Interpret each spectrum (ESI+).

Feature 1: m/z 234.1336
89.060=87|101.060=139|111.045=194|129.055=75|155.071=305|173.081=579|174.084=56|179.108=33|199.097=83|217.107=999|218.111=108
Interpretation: Composition C10H20NO5+; not identified further. (p = 1.00). RT 45.9 min. Collision energy 30.
Peak assignments: 89.060 C4H9O2+; 101.060 C5H9O2+; 111.045 C6H7O2+; 129.055 C6H9O3+; 155.071 C8H11O3+; 173.081 C8H13O4+; 199.097 C10H15O4+; 217.107 C10H17O5+

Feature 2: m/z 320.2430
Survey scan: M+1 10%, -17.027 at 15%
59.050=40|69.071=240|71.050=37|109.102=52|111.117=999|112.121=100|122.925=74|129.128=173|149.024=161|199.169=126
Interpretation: Ion C16H34NO5+, likely [M+NH4]+ of C16H30O5; structure open. (p = 0.95). RT 46.8 min. Collision energy 30.
Peak assignments: 59.050 C3H7O+; 69.071 C5H9+; 109.102 C8H13+; 111.117 C8H15+; 129.128 C8H17O+; 199.169 C12H23O2+

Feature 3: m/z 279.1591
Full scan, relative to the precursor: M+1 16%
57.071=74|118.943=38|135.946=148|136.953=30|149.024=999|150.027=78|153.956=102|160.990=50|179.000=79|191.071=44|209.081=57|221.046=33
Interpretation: Ion C16H23O4+, likely [M+H]+ of C16H22O4; structure open. Likely class: Benzene and substituted derivatives. (p = 1.00). RT 45.4 min. Collision energy 30.
Peak assignments: 57.071 C4H9+; 149.024 C8H5O3+; 191.071 C11H11O3+; 209.081 C11H13O4+
Possible structures for C16H22O4 [M+H]+ (probability): Dibutyl phthalate, CCCCOC(=O)c1ccccc1C(=O)OCCCC, p=0.30; Diisobutyl phthalate, CC(C)COC(=O)c1ccccc1C(=O)OCC(C)C, p=0.09; not listed, p=0.61

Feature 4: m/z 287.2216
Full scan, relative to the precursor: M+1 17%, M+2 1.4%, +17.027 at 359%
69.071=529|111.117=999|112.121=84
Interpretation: Putatively 2,2,4-Trimethyl-1,3-pentadienol diisobutyrate (C16H30O4, [M+H]+): CC(C)C(=O)OCC(C)(C)C(OC(=O)C(C)C)C(C)C. Compound class: Carboxylic acids and derivatives. RT 45.6 min. Collision energy 30.
Peak assignments: 69.071 C5H9+; 111.117 C8H15+

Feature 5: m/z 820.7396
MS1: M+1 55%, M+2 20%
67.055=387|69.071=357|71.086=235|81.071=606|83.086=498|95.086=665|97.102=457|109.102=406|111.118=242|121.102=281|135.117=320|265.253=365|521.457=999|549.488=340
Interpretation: triacylglycerol; TG 48:2; C51H94O6; [M+NH4]+. RT 45.9 min. Collision energy 30.
Peak assignments: 67.055 C5H7+; 69.071 C5H9+; 71.086 C5H11+; 81.071 C6H9+; 83.086 C6H11+; 95.086 C7H11+; 97.102 C7H13+; 109.102 C8H13+; 111.118 C8H15+; 121.102 C9H13+; 135.117 C10H15+; 265.253 C18H33O+; 521.457 C33H61O4+; 549.488 C35H65O4+

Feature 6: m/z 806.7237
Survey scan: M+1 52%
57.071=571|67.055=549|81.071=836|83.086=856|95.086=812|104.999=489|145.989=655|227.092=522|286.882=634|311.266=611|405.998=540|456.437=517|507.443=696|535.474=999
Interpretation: Best ion formula, uncertain: C50H96NO6+. RT 45.3 min. Collision energy 30.
Peak assignments: 57.071 C4H9+; 67.055 C5H7+; 81.071 C6H9+; 83.086 C6H11+; 95.086 C7H11+; 227.092 C11H15O5+; 507.443 C32H59O4+; 535.474 C34H63O4+

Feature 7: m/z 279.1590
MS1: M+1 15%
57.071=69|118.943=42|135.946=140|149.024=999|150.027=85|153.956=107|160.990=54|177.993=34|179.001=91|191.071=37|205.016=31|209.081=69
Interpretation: Ion C16H23O4+, likely [M+H]+ of C16H22O4; structure open. Likely class: Benzene and substituted derivatives. (p = 1.00). RT 46.3 min. Collision energy 30.
Peak assignments: 57.071 C4H9+; 149.024 C8H5O3+; 209.081 C11H13O4+
Possible structures for C16H22O4 [M+H]+ (probability): Dibutyl phthalate, CCCCOC(=O)c1ccccc1C(=O)OCCCC, p=0.30; Diisobutyl phthalate, CC(C)COC(=O)c1ccccc1C(=O)OCC(C)C, p=0.09; not listed, p=0.61

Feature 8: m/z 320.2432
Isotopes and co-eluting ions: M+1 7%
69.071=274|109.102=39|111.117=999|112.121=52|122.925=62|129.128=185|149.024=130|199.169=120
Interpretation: Ion C16H34NO5+, likely [M+NH4]+ of C16H30O5; structure open. (p = 0.96). RT 45.7 min. Collision energy 30.
Peak assignments: 69.071 C5H9+; 111.117 C8H15+; 129.128 C8H17O+; 199.169 C12H23O2+

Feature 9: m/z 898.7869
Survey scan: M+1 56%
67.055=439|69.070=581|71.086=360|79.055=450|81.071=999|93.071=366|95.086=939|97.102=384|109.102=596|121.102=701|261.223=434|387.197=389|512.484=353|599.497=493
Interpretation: Composition C57H104NO6+; not identified further. Likely class: Glycerolipids. (p = 0.96). RT 46.6 min. Collision energy 30.
Peak assignments: 67.055 C5H7+; 69.070 C5H9+; 71.086 C5H11+; 79.055 C6H7+; 81.071 C6H9+; 93.071 C7H9+; 95.086 C7H11+; 97.102 C7H13+; 109.102 C8H13+; 121.102 C9H13+; 261.223 C18H29O+; 512.484 C35H62NO+

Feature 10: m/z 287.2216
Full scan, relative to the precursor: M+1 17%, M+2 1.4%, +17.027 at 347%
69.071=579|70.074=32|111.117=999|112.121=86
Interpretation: [M+H]+, C16H30O4, CC(C)C(=O)OCC(C)(C)C(OC(=O)C(C)C)C(C)C, 2,2,4-Trimethyl-1,3-pentadienol diisobutyrate [level 2]. Class: Organic acids and derivatives / Carboxylic acids and derivatives. RT 46.5 min. Collision energy 30.
Peak assignments: 69.071 C5H9+; 111.117 C8H15+

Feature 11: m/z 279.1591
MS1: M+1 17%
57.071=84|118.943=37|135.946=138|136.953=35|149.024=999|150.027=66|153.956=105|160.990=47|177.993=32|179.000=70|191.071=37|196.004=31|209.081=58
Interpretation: Ion C16H23O4+, likely [M+H]+ of C16H22O4; structure open. Likely class: Benzene and substituted derivatives. (p = 1.00). RT 45.7 min. Collision energy 30.
Peak assignments: 57.071 C4H9+; 149.024 C8H5O3+; 209.081 C11H13O4+
Possible structures for C16H22O4 [M+H]+ (probability): Dibutyl phthalate, CCCCOC(=O)c1ccccc1C(=O)OCCCC, p=0.30; Diisobutyl phthalate, CC(C)COC(=O)c1ccccc1C(=O)OCC(C)C, p=0.09; not listed, p=0.61

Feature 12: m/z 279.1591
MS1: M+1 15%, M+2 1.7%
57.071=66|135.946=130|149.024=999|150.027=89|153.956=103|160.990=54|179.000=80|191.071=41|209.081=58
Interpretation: Ion C16H23O4+, likely [M+H]+ of C16H22O4; structure open. Likely class: Benzene and substituted derivatives. (p = 1.00). RT 46.0 min. Collision energy 30.
Peak assignments: 57.071 C4H9+; 149.024 C8H5O3+; 191.071 C11H11O3+; 209.081 C11H13O4+
Possible structures for C16H22O4 [M+H]+ (probability): Dibutyl phthalate, CCCCOC(=O)c1ccccc1C(=O)OCCCC, p=0.30; Diisobutyl phthalate, CC(C)COC(=O)c1ccccc1C(=O)OCC(C)C, p=0.09; not listed, p=0.61

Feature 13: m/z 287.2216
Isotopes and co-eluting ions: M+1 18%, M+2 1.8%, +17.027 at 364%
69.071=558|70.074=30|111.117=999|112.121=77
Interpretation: C16H30O4, seen as [M+H]+. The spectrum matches 2,2,4-Trimethyl-1,3-pentadienol diisobutyrate, CC(C)C(=O)OCC(C)(C)C(OC(=O)C(C)C)C(C)C (MSI level 2). Class: Organic acids and derivatives / Carboxylic acids and derivatives. RT 46.2 min. Collision energy 30.
Peak assignments: 69.071 C5H9+; 111.117 C8H15+

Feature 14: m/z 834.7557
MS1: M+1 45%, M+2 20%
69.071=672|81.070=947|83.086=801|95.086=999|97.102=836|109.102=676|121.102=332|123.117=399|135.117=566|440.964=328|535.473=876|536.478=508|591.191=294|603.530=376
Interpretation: Ion C52H100NO6+, likely [M+NH4]+ of C52H96O6; structure open. Likely class: Glycerolipids. (p = 0.93). RT 46.2 min. Collision energy 30.
Peak assignments: 69.071 C5H9+; 81.070 C6H9+; 83.086 C6H11+; 95.086 C7H11+; 97.102 C7H13+; 109.102 C8H13+; 121.102 C9H13+; 123.117 C9H15+; 135.117 C10H15+; 535.473 C34H63O4+

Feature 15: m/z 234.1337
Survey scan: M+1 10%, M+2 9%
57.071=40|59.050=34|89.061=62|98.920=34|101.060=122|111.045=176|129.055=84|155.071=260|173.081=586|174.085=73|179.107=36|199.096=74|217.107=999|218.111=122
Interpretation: Composition C10H20NO5+; not identified further. (p = 1.00). RT 45.6 min. Collision energy 30.
Peak assignments: 57.071 C4H9+; 89.061 C4H9O2+; 101.060 C5H9O2+; 111.045 C6H7O2+; 129.055 C6H9O3+; 155.071 C8H11O3+; 173.081 C8H13O4+; 199.096 C10H15O4+; 217.107 C10H17O5+

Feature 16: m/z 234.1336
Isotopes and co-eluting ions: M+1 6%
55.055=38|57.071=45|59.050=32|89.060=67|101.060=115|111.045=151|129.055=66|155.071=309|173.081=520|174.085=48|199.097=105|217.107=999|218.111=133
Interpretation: Composition C10H20NO5+; not identified further. (p = 1.00). RT 46.3 min. Collision energy 30.
Peak assignments: 57.071 C4H9+; 89.060 C4H9O2+; 101.060 C5H9O2+; 111.045 C6H7O2+; 129.055 C6H9O3+; 155.071 C8H11O3+; 173.081 C8H13O4+; 199.097 C10H15O4+; 217.107 C10H17O5+

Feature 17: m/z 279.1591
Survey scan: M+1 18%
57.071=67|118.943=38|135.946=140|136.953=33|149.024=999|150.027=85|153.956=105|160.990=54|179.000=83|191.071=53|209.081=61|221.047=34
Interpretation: Ion C16H23O4+, likely [M+H]+ of C16H22O4; structure open. Likely class: Benzene and substituted derivatives. (p = 1.00). RT 46.8 min. Collision energy 30.
Peak assignments: 57.071 C4H9+; 149.024 C8H5O3+; 191.071 C11H11O3+; 209.081 C11H13O4+
Possible structures for C16H22O4 [M+H]+ (probability): Dibutyl phthalate, CCCCOC(=O)c1ccccc1C(=O)OCCCC, p=0.30; Diisobutyl phthalate, CC(C)COC(=O)c1ccccc1C(=O)OCC(C)C, p=0.09; not listed, p=0.61

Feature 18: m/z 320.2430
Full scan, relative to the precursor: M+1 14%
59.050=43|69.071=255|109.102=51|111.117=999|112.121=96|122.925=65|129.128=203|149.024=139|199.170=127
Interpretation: Ion C16H34NO5+, likely [M+NH4]+ of C16H30O5; structure open. (p = 0.95). RT 45.1 min. Collision energy 30.
Peak assignments: 59.050 C3H7O+; 69.071 C5H9+; 109.102 C8H13+; 111.117 C8H15+; 129.128 C8H17O+; 199.170 C12H23O2+

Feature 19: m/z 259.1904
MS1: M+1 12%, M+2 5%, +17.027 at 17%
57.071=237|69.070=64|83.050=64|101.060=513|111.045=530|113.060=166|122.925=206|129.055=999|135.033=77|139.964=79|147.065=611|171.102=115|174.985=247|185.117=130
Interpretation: [M+H]+ of C14H26O4. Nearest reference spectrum dibutyladipate, CCCCOC(=O)CCCCC(=O)OCCCC; the fit is partial, so an isomer is as likely. Class: Lipids and lipid-like molecules > Fatty Acyls. RT 45.3 min. Collision energy 30.
Peak assignments: 83.050 C5H7O+; 101.060 C5H9O2+; 111.045 C6H7O2+; 129.055 C6H9O3+; 147.065 C6H11O4+; 185.117 C10H17O3+

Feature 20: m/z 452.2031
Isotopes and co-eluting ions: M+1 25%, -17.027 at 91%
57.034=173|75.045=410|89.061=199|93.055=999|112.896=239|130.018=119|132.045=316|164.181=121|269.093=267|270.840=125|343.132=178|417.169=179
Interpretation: Ion C21H30N3O8+, likely [M+NH4]+ of C21H26N2O8; structure open. Likely class: Benzene and substituted derivatives. (p = 0.91). RT 45.6 min. Collision energy 30.
Peak assignments: 57.034 C3H5O+; 75.045 C3H7O2+; 89.061 C4H9O2+; 93.055 C3H9O3+; 132.045 C8H6NO+
Possible structures for C21H26N2O8 [M+NH4]+ (probability): O=C(Nc1ccc(Cc2ccc(NC(=O)OCC(O)CO)cc2)cc1)OCC(O)CO (in silico), p=0.21; O=C(Nc1ccc(Cc2ccc(NC(=O)OC(CO)CO)cc2)cc1)OC(CO)CO, p=0.06; not listed, p=0.73

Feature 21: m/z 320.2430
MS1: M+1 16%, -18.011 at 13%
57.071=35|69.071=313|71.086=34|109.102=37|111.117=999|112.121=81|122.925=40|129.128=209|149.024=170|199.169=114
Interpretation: Ion C16H34NO5+, likely [M+NH4]+ of C16H30O5; structure open. (p = 0.95). RT 46.2 min. Collision energy 30.
Peak assignments: 69.071 C5H9+; 111.117 C8H15+; 129.128 C8H17O+; 199.169 C12H23O2+

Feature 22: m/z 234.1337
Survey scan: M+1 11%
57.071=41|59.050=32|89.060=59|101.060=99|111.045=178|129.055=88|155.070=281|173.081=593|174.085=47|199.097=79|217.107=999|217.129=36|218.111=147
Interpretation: Composition C10H20NO5+; not identified further. (p = 1.00). RT 46.5 min. Collision energy 30.
Peak assignments: 57.071 C4H9+; 89.060 C4H9O2+; 101.060 C5H9O2+; 111.045 C6H7O2+; 129.055 C6H9O3+; 155.070 C8H11O3+; 173.081 C8H13O4+; 199.097 C10H15O4+; 217.107 C10H17O5+

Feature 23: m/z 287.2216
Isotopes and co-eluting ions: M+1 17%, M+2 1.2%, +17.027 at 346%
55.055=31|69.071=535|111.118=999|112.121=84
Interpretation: C16H30O4, seen as [M+H]+. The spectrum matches 2,2,4-Trimethyl-1,3-pentadienol diisobutyrate, CC(C)C(=O)OCC(C)(C)C(OC(=O)C(C)C)C(C)C (MSI level 2). Compound class: Organic acids and derivatives > Carboxylic acids and derivatives. RT 46.8 min. Collision energy 30.
Peak assignments: 55.055 C4H7+; 69.071 C5H9+; 111.118 C8H15+

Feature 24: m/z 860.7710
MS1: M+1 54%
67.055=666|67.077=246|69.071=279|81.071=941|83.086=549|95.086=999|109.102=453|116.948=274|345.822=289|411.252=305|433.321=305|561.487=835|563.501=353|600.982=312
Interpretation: Composition C54H102NO6+; not identified further. Likely class: Glycerolipids. (p = 1.00). RT 46.4 min. Collision energy 30.
Peak assignments: 67.055 C5H7+; 69.071 C5H9+; 81.071 C6H9+; 83.086 C6H11+; 95.086 C7H11+; 109.102 C8H13+; 433.321 C26H43NO4+•

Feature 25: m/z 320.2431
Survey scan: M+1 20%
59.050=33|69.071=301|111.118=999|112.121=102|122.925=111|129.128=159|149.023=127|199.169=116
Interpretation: Ion C16H34NO5+, likely [M+NH4]+ of C16H30O5; structure open. (p = 0.95). RT 45.4 min. Collision energy 30.
Peak assignments: 69.071 C5H9+; 111.118 C8H15+; 129.128 C8H17O+; 199.169 C12H23O2+

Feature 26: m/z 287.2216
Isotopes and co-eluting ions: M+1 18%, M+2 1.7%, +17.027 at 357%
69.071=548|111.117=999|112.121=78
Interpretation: 2,2,4-Trimethyl-1,3-pentadienol diisobutyrate, C16H30O4, [M+H]+, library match (level 2). SMILES CC(C)C(=O)OCC(C)(C)C(OC(=O)C(C)C)C(C)C. (Carboxylic acids and derivatives). RT 45.4 min. Collision energy 30.
Peak assignments: 69.071 C5H9+; 111.117 C8H15+

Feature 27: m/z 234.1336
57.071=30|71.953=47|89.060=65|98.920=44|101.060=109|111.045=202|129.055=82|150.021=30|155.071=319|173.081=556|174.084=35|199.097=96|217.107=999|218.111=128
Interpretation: Composition C10H20NO5+; not identified further. (p = 1.00). RT 45.3 min. Collision energy 30.
Peak assignments: 89.060 C4H9O2+; 101.060 C5H9O2+; 111.045 C6H7O2+; 129.055 C6H9O3+; 155.071 C8H11O3+; 173.081 C8H13O4+; 199.097 C10H15O4+; 217.107 C10H17O5+

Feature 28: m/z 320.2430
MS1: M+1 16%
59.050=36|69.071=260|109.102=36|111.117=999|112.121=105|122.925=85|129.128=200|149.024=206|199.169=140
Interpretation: Ion C16H34NO5+, likely [M+NH4]+ of C16H30O5; structure open. (p = 0.96). RT 45.9 min. Collision energy 30.
Peak assignments: 69.071 C5H9+; 111.117 C8H15+; 129.128 C8H17O+; 199.169 C12H23O2+

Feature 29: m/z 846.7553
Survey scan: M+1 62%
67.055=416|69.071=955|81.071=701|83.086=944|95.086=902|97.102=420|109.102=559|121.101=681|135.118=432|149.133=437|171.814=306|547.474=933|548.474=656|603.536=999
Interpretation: Level 3: TG 50:3 | C53H96O6 | [M+NH4]+. Sum composition; the individual chains are not resolved. RT 46.5 min. Collision energy 30.
Peak assignments: 67.055 C5H7+; 69.071 C5H9+; 81.071 C6H9+; 83.086 C6H11+; 95.086 C7H11+; 97.102 C7H13+; 109.102 C8H13+; 121.101 C9H13+; 135.118 C10H15+; 149.133 C11H17+; 547.474 C35H63O4+; 603.536 C39H71O4+

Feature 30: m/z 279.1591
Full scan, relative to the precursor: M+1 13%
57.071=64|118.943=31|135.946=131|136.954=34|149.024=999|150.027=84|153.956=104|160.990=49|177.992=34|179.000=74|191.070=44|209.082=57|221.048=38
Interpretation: Ion C16H23O4+, likely [M+H]+ of C16H22O4; structure open. Likely class: Benzene and substituted derivatives. (p = 1.00). RT 45.1 min. Collision energy 30.
Peak assignments: 57.071 C4H9+; 149.024 C8H5O3+; 191.070 C11H11O3+; 209.082 C11H13O4+
Possible structures for C16H22O4 [M+H]+ (probability): Dibutyl phthalate, CCCCOC(=O)c1ccccc1C(=O)OCCCC, p=0.30; Diisobutyl phthalate, CC(C)COC(=O)c1ccccc1C(=O)OCC(C)C, p=0.09; not listed, p=0.61

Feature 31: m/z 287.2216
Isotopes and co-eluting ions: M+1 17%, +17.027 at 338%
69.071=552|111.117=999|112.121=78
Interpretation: Putatively 2,2,4-Trimethyl-1,3-pentadienol diisobutyrate (C16H30O4, [M+H]+): CC(C)C(=O)OCC(C)(C)C(OC(=O)C(C)C)C(C)C. Class: Carboxylic acids and derivatives. RT 45.9 min. Collision energy 30.
Peak assignments: 69.071 C5H9+; 111.117 C8H15+

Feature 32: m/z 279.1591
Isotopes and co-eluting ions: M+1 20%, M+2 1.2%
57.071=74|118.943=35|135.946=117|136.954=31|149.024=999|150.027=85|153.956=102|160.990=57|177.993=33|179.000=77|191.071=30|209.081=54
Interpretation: Ion C16H23O4+, likely [M+H]+ of C16H22O4; structure open. Likely class: Benzene and substituted derivatives. (p = 1.00). RT 46.5 min. Collision energy 30.
Peak assignments: 57.071 C4H9+; 149.024 C8H5O3+; 209.081 C11H13O4+
Possible structures for C16H22O4 [M+H]+ (probability): Dibutyl phthalate, CCCCOC(=O)c1ccccc1C(=O)OCCCC, p=0.30; Diisobutyl phthalate, CC(C)COC(=O)c1ccccc1C(=O)OCC(C)C, p=0.09; not listed, p=0.61

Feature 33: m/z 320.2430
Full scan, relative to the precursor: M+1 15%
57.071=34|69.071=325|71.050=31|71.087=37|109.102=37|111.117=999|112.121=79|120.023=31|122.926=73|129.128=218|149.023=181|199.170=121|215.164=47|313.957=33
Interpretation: Ion C16H34NO5+, likely [M+NH4]+ of C16H30O5; structure open. (p = 0.94). RT 46.5 min. Collision energy 30.
Peak assignments: 69.071 C5H9+; 111.117 C8H15+; 129.128 C8H17O+; 199.170 C12H23O2+; 215.164 C12H23O3+

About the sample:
Organism listed for the study: Reticulitermes speratus
MS platform: Q Exactive
Sample metadata: organism: Reticulitermes speratus; isolate: SMC_MT552; tissue: Soldier midgut content
